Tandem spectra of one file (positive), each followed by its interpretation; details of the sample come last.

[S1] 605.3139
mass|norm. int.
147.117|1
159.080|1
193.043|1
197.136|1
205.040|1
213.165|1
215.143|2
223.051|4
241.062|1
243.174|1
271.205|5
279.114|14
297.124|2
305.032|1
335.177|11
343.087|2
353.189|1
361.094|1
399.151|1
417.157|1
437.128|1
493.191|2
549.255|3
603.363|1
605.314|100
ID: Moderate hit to Bis (2,4-di-tert-butylphenyl) pentaerythritol diphosphite, CC(C)(C)c1ccc(OP2OCC3(CO2)COP(Oc2ccc(C(C)(C)C)cc2C(C)(C)C)OC3)c(C(C)(C)C)c1; C33H50O6P2 as [M+H]+. The formula is firmer than the structure. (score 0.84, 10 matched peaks). Retention 7.5 min.
Assigned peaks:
- 159.080 C11H11O+
- 213.165 C16H21+
- 215.143 C15H19O+
- 223.051 C11H12O3P+
- 243.174 C17H23O+
- 271.205 C19H27O+
- 605.314 C33H51O6P2+ precursor

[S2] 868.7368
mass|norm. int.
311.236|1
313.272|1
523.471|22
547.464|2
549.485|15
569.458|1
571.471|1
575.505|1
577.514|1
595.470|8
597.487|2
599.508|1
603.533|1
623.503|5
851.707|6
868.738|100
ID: Lipid: TG 52:6 (C55H94O6, [M+NH4]+). Only the total of carbons and double bonds is known. Retention 10.0 min.
Assigned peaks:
- 311.236 C22H31O+
- 313.272 C19H37O3+
- 523.471 C33H63O4+
- 547.464 C34H61NO4+•
- 549.485 C35H65O4+
- 569.458 C37H61O4+
- 575.505 C37H67O4+
- 595.470 C39H63O4+
- 597.487 C39H65O4+
- 603.533 C39H71O4+
- 623.503 C41H67O4+
- 868.738 C55H98NO6+ precursor

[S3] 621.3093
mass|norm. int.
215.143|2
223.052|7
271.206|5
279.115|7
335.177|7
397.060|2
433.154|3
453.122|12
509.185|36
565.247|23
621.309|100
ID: Ion C33H51O7P2+, likely [M+H]+ of C33H50O7P2; structure open. Likely class: Benzene and substituted derivatives. Retention 4.7 min.
Candidates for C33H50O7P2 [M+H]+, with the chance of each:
- CC(C)(C)c1ccc(OP2OCC3(CO2)COP(=O)(Oc2ccc(C(C)(C)C)cc2C(C)(C)C)OC3)c(C(C)(C)C)c1 (30%)
- CC(C)(C)c1ccc(OP2(=O)OCC3(CO2)COP(=O)(c2ccc(C(C)(C)C)cc2C(C)(C)C)OC3)c(C(C)(C)C)c1 (in silico) (4%)
- something else (66%)
Assigned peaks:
- 215.143 C15H19O+
- 223.052 C11H12O3P+
- 271.206 C19H27O+
- 279.115 C15H20O3P+
- 335.177 C19H28O3P+
- 397.060 C17H19O7P2+
- 433.154 C19H31O7P2+
- 453.122 C21H27O7P2+
- 509.185 C25H35O7P2+
- 565.247 C29H43O7P2+
- 621.309 C33H51O7P2+ precursor

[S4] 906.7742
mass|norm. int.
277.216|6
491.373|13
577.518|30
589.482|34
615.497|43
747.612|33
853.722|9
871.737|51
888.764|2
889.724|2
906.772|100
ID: Ion formula probably C55H104NO8+. Retention 8.7 min.
Assigned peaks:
- 277.216 C18H29O2+
- 491.373 C30H51O5+
- 577.518 C37H69O4+
- 589.482 C37H65O5+
- 747.612 C46H83O7+
- 871.737 C55H99O7+
- 888.764 C55H102NO7+
- 906.772 C55H104NO8+ precursor

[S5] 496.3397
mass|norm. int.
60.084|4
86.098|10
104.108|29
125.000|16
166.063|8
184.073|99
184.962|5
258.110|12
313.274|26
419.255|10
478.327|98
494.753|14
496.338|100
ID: LPC 16:0, C24H50NO7P, [M+H]+; lysophosphatidylcholine by its class-specific fragments. Retention 1.6 min.
Assigned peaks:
- 104.108 C5H14NO+
- 125.000 C2H6O4P+
- 166.063 C5H13NO3P+
- 184.073 C5H15NO4P+
- 258.110 C8H21NO6P+
- 313.274 C19H37O3+
- 419.255 C21H40O6P+
- 478.327 C24H49NO6P+
- 496.338 C24H51NO7P+ precursor

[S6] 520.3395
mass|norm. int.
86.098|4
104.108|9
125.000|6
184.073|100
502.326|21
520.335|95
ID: [M+H]+ of LPC 18:2, C26H50NO7P (rule-based lipid annotation). Retention 1.2 min.
Assigned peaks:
- 104.108 C5H14NO+
- 125.000 C2H6O4P+
- 184.073 C5H15NO4P+
- 520.335 C26H51NO7P+ precursor

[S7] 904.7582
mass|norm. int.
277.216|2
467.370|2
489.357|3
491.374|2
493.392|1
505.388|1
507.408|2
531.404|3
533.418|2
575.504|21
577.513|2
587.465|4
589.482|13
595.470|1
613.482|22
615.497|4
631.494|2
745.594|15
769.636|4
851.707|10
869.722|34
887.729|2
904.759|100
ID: Ion C55H102NO8+, likely [M+NH4]+ of C55H98O8; structure open. Likely class: Glycerolipids. Retention 8.6 min.
Assigned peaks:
- 277.216 C18H29O2+
- 467.370 C35H47+
- 489.357 C30H49O5+
- 491.374 C30H51O5+
- 507.408 C31H55O5+
- 531.404 C33H55O5+
- 533.418 C33H57O5+
- 575.504 C37H67O4+
- 587.465 C37H63O5+
- 589.482 C37H65O5+
- 615.497 C39H67O5+
- 631.494 C39H67O6+
- 745.594 C46H81O7+
- 869.722 C55H97O7+
- 904.759 C55H102NO8+ precursor

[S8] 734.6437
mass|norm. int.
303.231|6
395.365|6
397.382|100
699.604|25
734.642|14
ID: Ion C49H84NO3+, likely [M+NH4]+ of C49H80O3; structure open. Likely class: Steroids and steroid derivatives. Retention 9.5 min.
Candidates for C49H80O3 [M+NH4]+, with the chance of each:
- CCCCCC=CCC=CCC=CC=CC(O)CCCC(=O)OC1CCC2(C)C(=CCC3C2CCC2(C)C(C(C)CCC(CC)C(C)C)CCC32)C1 (in silico) (6%)
- CCCCCC(O)C=CC=CCC=CCC=CCCCC(=O)OC1CCC2(C)C(=CCC3C2CCC2(C)C(C(C)CCC(CC)C(C)C)CCC32)C1 (in silico) (4%)
- something else (90%)
Assigned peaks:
- 303.231 C20H31O2+
- 397.382 C29H49+
- 699.604 C49H79O2+
- 734.642 C49H84NO3+ precursor

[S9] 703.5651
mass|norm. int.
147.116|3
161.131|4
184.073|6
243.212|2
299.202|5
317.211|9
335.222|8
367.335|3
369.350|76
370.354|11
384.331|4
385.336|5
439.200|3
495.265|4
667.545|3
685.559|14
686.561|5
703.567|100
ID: Ion formula C47H75O4+; adduct and structure open. Likely class: Steroids and steroid derivatives. Retention 7.7 min.
Assigned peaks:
- 299.202 C20H27O2+
- 317.211 C20H29O3+
- 335.222 C20H31O4+
- 369.350 C27H45+
- 667.545 C47H71O2+
- 685.559 C47H73O3+
- 703.567 C47H75O4+ precursor

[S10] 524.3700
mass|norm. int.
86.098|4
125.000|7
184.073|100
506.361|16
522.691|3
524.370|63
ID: LPC 18:0, C26H54NO7P, [M+H]+ (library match). Compound class: lysophosphatidylcholine. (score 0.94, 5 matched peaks). Retention 2.2 min.
Assigned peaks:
- 184.073 C5H15NO4P+
- 506.361 C26H53NO6P+
- 524.370 C26H55NO7P+ precursor

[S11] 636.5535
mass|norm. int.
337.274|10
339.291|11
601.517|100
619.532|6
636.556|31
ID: Ion C39H74NO5+, likely [M+NH4]+ of C39H70O5; structure open. Likely class: Glycerolipids. Retention 7.9 min.
Assigned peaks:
- 337.274 C21H37O3+
- 339.291 C21H39O3+
- 601.517 C39H69O4+
- 619.532 C39H71O5+
- 636.556 C39H74NO5+ precursor

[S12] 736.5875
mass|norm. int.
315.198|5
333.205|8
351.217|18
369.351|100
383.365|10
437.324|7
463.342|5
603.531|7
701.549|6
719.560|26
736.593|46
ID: Ion C47H78NO5+, likely [M+NH4]+ of C47H74O5; structure open. Likely class: Steroids and steroid derivatives. Retention 8.1 min.
Assigned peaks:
- 315.198 C20H27O3+
- 333.205 C20H29O4+
- 351.217 C20H31O5+
- 369.351 C27H45+
- 437.324 C26H45O5+
- 463.342 C28H47O5+
- 701.549 C47H73O4+
- 719.560 C47H75O5+
- 736.593 C47H78NO5+ precursor

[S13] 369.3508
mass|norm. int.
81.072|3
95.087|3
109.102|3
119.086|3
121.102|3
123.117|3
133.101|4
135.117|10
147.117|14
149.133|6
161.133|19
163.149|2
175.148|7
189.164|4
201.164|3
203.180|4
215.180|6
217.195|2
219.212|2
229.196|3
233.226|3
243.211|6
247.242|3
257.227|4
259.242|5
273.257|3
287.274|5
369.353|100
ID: Ion formula C27H45+; adduct and structure open. Likely class: Steroids and steroid derivatives. Retention 10.8 min.
Assigned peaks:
- 109.102 C8H13+
- 119.086 C9H11+
- 121.102 C9H13+
- 123.117 C9H15+
- 133.101 C10H13+
- 135.117 C10H15+
- 147.117 C11H15+
- 149.133 C11H17+
- 161.133 C12H17+
- 163.149 C12H19+
- 175.148 C13H19+
- 189.164 C14H21+
- 201.164 C15H21+
- 203.180 C15H23+
- 215.180 C16H23+
- 217.195 C16H25+
- 219.212 C16H27+
- 229.196 C17H25+
- 233.226 C17H29+
- 243.211 C18H27+
- 247.242 C18H31+
- 257.227 C19H29+
- 259.242 C19H31+
- 273.257 C20H33+
- 287.274 C21H35+
- 369.353 C27H45+ precursor

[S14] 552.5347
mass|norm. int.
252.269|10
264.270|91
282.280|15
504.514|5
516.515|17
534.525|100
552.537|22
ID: Head-group and chain ions give ceramide: Cer 18:1;O2/17:0, C35H69NO3, [M+H]+. Retention 7.3 min.
Assigned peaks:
- 252.269 C17H34N+
- 264.270 C18H34N+
- 282.280 C18H36NO+
- 504.514 C34H66NO+
- 516.515 C35H66NO+
- 534.525 C35H68NO2+
- 552.537 C35H70NO3+ precursor

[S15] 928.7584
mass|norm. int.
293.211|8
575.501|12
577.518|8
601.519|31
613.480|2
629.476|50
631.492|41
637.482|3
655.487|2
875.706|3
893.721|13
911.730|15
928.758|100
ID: Ion C57H102NO8+, likely [M+NH4]+ of C57H98O8; structure open. Likely class: Glycerolipids. Retention 8.8 min.
Assigned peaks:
- 293.211 C18H29O3+
- 575.501 C37H67O4+
- 577.518 C37H69O4+
- 601.519 C39H69O4+
- 629.476 C39H65O6+
- 631.492 C39H67O6+
- 893.721 C57H97O7+
- 911.730 C57H99O8+
- 928.758 C57H102NO8+ precursor

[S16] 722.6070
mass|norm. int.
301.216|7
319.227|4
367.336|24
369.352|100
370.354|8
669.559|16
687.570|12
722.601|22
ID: [M+NH4]+ of CE 20:4;O2, C47H76O4. Retention 7.8 min.
Assigned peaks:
- 301.216 C20H29O2+
- 319.227 C20H31O3+
- 367.336 C27H43+
- 369.352 C27H45+
- 669.559 C47H73O2+
- 687.570 C47H75O3+
- 722.601 C47H80NO4+ precursor

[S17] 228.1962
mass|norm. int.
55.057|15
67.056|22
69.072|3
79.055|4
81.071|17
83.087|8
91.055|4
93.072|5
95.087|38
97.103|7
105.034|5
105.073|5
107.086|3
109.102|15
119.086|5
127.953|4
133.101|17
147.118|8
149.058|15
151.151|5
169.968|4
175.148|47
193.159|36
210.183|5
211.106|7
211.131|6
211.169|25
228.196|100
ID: Ion formula C13H26NO2+; adduct and structure open. Likely class: Fatty Acyls. Retention 18.3 min.
Assigned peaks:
- 79.055 C6H7+
- 81.071 C6H9+
- 91.055 C7H7+
- 107.086 C8H11+
- 119.086 C9H11+
- 133.101 C10H13+
- 147.118 C11H15+
- 175.148 C13H19+
- 193.159 C13H21O+
- 211.169 C13H23O2+
- 228.196 C13H26NO2+ precursor

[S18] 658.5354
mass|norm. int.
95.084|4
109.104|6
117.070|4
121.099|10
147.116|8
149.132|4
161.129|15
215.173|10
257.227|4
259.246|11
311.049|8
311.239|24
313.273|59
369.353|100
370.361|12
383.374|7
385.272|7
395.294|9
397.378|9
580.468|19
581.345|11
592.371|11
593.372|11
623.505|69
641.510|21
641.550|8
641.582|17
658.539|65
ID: diacylglycerol; DG 16:0_22:6; C41H68O5; [M+NH4]+. Retention 7.6 min.
Assigned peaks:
- 149.132 C11H17+
- 311.239 C22H31O+
- 313.273 C19H37O3+
- 369.353 C27H45+
- 370.361 C27H46+•
- 385.272 C25H37O3+
- 623.505 C41H67O4+
- 658.539 C41H72NO5+ precursor

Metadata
This injection: method: reversed phase LC-QTOF; run type: pooled QC
Data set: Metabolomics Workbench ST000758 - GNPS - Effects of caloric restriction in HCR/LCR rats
